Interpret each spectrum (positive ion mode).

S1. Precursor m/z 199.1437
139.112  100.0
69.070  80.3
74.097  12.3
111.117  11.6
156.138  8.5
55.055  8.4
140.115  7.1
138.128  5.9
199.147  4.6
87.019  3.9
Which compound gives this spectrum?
Likely formula C10H18N2O2 ([M+H]+, ion C10H19N2O2+). Confidence 0.96. Eluted at 253 s.
Candidates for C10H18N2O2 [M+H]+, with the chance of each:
- 9% N-carbamoyl-2-ethylideneheptanamide, CC=C(CCCCC)C(=O)NC(N)=O
- 9% 2-amino-5-hexyl-5-methyl-1,3-oxazol-4-one, CCCCCCC1(C)OC(N)=NC1=O
- 82% not listed

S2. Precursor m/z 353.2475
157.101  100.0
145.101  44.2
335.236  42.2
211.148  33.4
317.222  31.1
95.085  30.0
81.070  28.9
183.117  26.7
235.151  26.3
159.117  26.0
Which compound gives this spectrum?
Fragment formulas: 335.236 C24H31O+, 211.148 C16H19+, 157.101 C12H13+, 145.101 C11H13+, 95.085 C7H11+, 81.070 C6H9+. Composition C24H33O2+; not identified further. Likely class: Steroids and steroid derivatives. Confidence 0.96. Eluted at 254 s.

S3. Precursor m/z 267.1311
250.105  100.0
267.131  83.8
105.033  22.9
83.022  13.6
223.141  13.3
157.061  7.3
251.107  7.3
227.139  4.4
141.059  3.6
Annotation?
Fragments: 250.105 C11H17NNaO4+, 223.141 C10H20N2NaO2+, 105.033 C7H5O+. Likely formula C11H20N2O4 ([M+Na]+, ion C11H20N2NaO4+). Confidence 0.98. Eluted at 254 s.
Candidates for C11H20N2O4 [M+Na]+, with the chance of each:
- 17% 2-(carbamoylcarbamoyl)-2-ethyl-3-methylhexanoic acid, CCCC(C)C(CC)(C(=O)O)C(=O)NC(N)=O
- 83% not listed

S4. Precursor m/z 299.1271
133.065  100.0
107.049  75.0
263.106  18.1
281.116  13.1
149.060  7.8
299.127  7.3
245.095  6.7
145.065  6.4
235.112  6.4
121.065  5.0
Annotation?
Fragments: 281.116 C18H17O3+, 263.106 C18H15O2+, 245.095 C18H13O+, 149.060 C9H9O2+, 133.065 C9H9O+, 107.049 C7H7O+. Level 2: Enterolactone | C18H18O4 | [M+H]+ | O=C1OCC(Cc2cccc(O)c2)C1Cc1cccc(O)c1. (Lignans, neolignans and related compounds > Furanoid lignans). Eluted at 254 s.

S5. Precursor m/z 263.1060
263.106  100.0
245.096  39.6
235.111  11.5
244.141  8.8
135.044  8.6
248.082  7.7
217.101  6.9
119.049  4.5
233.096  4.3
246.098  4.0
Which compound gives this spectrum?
Composition C18H15O2+; not identified further. Confidence 1.00. Eluted at 256 s.

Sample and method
Source: Rattus
MS platform: Q Exactive
Preparation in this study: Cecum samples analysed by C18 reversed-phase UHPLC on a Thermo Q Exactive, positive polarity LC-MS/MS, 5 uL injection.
Material: cecum
Method: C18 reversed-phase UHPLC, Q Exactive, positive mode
Study: SEED - Rat Cecum
MassIVE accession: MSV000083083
